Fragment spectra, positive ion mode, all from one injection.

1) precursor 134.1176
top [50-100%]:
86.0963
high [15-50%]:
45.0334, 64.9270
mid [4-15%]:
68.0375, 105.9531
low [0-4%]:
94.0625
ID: Likely formula C6H15NO2 ([M+H]+, ion C6H16NO2+). RT 51.2 min.
Fragment ions: m/z 86.0963 C5H12N+ (CH4O2 lost); m/z 45.0334 C2H5O+ (C4H11NO lost)

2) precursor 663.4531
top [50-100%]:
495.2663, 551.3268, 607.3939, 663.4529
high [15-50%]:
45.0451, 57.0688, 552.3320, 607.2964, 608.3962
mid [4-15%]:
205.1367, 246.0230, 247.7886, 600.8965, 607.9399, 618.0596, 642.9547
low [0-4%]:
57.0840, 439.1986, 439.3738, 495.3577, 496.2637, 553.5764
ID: Tentative: Tris(2,4-di-tert-butylphenyl)phosphate (C42H63O4P, [M+H]+), CC(C)(C)c1ccc(OP(=O)(Oc2ccc(C(C)(C)C)cc2C(C)(C)C)Oc2ccc(C(C)(C)C)cc2C(C)(C)C)c(C(C)(C)C)c1, or a close isomer. (Organic acids and derivatives / Organic phosphoric acids and derivatives). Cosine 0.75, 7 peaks. RT 105.1 min.
Fragment ions: m/z 663.4529 precursor; m/z 607.3939 C38H56O4P+ (C4H8 lost); m/z 551.3268 C34H48O4P+ (C8H16 lost); m/z 495.2663 C30H40O4P+ (C12H24 lost)

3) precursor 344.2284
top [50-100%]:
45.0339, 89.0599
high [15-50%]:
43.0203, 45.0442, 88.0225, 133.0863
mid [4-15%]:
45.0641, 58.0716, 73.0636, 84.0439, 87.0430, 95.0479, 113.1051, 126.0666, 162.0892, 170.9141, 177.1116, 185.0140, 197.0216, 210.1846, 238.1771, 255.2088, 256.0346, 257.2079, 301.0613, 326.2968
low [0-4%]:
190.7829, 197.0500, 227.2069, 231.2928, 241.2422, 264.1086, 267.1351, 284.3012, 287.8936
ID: C14H30O8, seen as [M+NH4]+; assigned to heptaethylene glycol, OCCOCCOCCOCCOCCOCCOCCO. Class: Organooxygen compounds. RT 43.7 min.
Fragment ions: m/z 210.1846 C13H24NO+ (CH10O7 lost); m/z 177.1116 C8H17O4+ from *CCOCCOCCOCCO; m/z 133.0863 C6H13O3+ from *CCOCCOCCO; m/z 95.0479 C6H7O+; m/z 89.0599 C4H9O2+ from *CCOCCO; m/z 87.0430 C4H7O2+; m/z 73.0636 C4H9O+; m/z 45.0339 C2H5O+
Candidates for C14H30O8 [M+NH4]+, with the chance of each: heptaethylene glycol, OCCOCCOCCOCCOCCOCCOCCO (92%); something else (8%)

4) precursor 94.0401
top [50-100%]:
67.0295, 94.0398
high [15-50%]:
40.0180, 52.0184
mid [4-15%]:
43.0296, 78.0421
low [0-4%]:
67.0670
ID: Likely formula C4H3N3 ([M+H]+, ion C4H4N3+). RT 64.6 min.
Fragment ions: m/z 94.0398 precursor; m/z 67.0295 C3H3N2+ (HCN lost); m/z 52.0184 C3H2N+ (CH2N2 lost); m/z 40.0180 C2H2N+ (C2H2N2 lost)
Candidates for C4H3N3 [M+H]+, with the chance of each: 1H-imidazole-5-carbonitrile, N#Cc1cnc[nH]1 (8%); 2-(aminomethylidene)propanedinitrile, N#CC(C#N)=CN (7%); something else (85%)

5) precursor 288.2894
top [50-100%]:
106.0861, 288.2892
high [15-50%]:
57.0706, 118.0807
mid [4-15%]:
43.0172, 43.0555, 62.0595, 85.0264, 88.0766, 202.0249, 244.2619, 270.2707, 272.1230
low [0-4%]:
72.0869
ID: The ion is C17H38NO2+. RT 24.2 min.
Fragment ions: m/z 288.2892 precursor; m/z 244.2619 C15H34NO+ (C2H4O lost); m/z 57.0706 C4H9+; m/z 43.0172 C2H3O+

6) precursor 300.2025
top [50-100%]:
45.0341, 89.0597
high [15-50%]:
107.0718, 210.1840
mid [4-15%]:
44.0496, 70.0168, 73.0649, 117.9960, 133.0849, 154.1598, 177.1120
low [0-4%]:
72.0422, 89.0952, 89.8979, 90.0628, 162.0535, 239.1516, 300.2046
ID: The ion is C12H30NO7+. RT 21.3 min.
Fragment ions: m/z 300.2046 precursor; m/z 154.1598 C10H20N+ (C2H10O7 lost); m/z 133.0849 C6H13O3+ (C6H17NO4 lost); m/z 89.0597 C4H9O2+; m/z 73.0649 C4H9O+; m/z 45.0341 C2H5O+

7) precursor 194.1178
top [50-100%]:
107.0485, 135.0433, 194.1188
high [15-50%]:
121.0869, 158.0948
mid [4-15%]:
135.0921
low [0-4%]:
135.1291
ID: The ion is C11H16NO2+. RT 50.1 min.
Fragment ions: m/z 194.1188 precursor; m/z 135.0433 C8H7O2+ (C3H9N lost); m/z 107.0485 C7H7O+ (C4H9NO lost)
Candidates, with the chance of each: (4-carboxyphenyl)methyl-trimethylazanium, C[N+](C)(C)Cc1ccc(C(=O)O)cc1 as [M]+ (14%); 2-phenyl-2-(trimethylazaniumyl)acetate, C[N+](C)(C)C(C(=O)[O-])c1ccccc1 as [M+H]+ (3%); C[N+](C)(C)CC(=O)c1ccc(O)cc1 as [M]+ (in silico) (3%); something else (80%)

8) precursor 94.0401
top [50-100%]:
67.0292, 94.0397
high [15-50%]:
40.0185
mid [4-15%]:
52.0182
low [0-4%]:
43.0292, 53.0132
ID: Likely formula C4H3N3 ([M+H]+, ion C4H4N3+). RT 72.4 min.
Fragment ions: m/z 94.0397 precursor; m/z 67.0292 C3H3N2+ (HCN lost); m/z 52.0182 C3H2N+ (CH2N2 lost); m/z 40.0185 C2H2N+ (C2H2N2 lost)
Candidates for C4H3N3 [M+H]+, with the chance of each: 1H-imidazole-5-carbonitrile, N#Cc1cnc[nH]1 (8%); 2-(aminomethylidene)propanedinitrile, N#CC(C#N)=CN (7%); something else (85%)

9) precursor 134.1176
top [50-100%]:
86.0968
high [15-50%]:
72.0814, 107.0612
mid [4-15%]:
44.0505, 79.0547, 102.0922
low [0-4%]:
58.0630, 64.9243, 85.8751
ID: The ion is C6H16NO2+. RT 19.8 min.
Fragment ions: m/z 102.0922 C5H12NO+ (CH4O lost); m/z 86.0968 C5H12N+ (CH4O2 lost); m/z 72.0814 C4H10N+ (C2H6O2 lost); m/z 44.0505 C2H6N+ (C4H10O2 lost)

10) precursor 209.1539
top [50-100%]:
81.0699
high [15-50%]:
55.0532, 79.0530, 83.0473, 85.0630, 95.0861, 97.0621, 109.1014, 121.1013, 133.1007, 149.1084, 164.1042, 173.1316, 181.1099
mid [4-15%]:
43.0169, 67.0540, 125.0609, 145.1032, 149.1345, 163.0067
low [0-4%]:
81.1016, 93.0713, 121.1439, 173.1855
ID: Likely formula C13H20O2 ([M+H]+, ion C13H21O2+). Class: Oxepanes. RT 104.0 min.
Fragment ions: m/z 173.1316 C13H17+ (2 H2O lost); m/z 133.1007 C10H13+ (C3H8O2 lost); m/z 121.1013 C9H13+ (C4H8O2 lost); m/z 109.1014 C8H13+ (C5H8O2 lost); m/z 95.0861 C7H11+ (C6H10O2 lost); m/z 81.0699 C6H9+ (C7H12O2 lost); m/z 79.0530 C6H7+ (C7H14O2 lost); m/z 67.0540 C5H7+ (C8H14O2 lost); m/z 55.0532 C4H7+ (C9H14O2 lost); m/z 43.0169 C2H3O+ (C11H18O lost)
Candidates for C13H20O2 [M+H]+, with the chance of each: CC(=O)C=CC12OC1(C)CCCC2(C)C (30%); something else (70%)

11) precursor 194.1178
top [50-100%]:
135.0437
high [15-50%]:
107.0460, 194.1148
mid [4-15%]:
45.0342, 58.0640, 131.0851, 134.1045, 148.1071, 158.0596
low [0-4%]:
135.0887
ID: The ion is C11H16NO2+. RT 43.8 min.
Fragment ions: m/z 135.0437 C8H7O2+ (C3H9N lost); m/z 131.0851 C10H11+ (CH5NO2 lost); m/z 58.0640 C3H8N+ (C8H8O2 lost); m/z 45.0342 C2H5O+ (C9H11NO lost)

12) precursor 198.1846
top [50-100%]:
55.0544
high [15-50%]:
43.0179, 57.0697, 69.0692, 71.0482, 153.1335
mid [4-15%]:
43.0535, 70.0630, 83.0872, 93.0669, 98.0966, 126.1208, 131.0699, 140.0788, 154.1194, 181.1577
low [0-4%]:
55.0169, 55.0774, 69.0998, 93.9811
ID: The ion is C12H24NO+. RT 104.3 min.
Fragment ions: m/z 181.1577 C12H21O+ (NH3 lost); m/z 98.0966 C6H12N+ (C6H12O lost); m/z 71.0482 C4H7O+ (C8H17N lost); m/z 69.0692 C5H9+ (C7H15NO lost); m/z 57.0697 C4H9+ (C8H15NO lost); m/z 55.0544 C4H7+ (C8H17NO lost); m/z 43.0535 C3H7+ (C9H17NO lost); m/z 43.0179 C2H3O+ (C10H21N lost)

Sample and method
Organism: Homo sapiens
Acquired on: 6545 Q-TOF LC/MS
Dose: 10 uL injection
Study: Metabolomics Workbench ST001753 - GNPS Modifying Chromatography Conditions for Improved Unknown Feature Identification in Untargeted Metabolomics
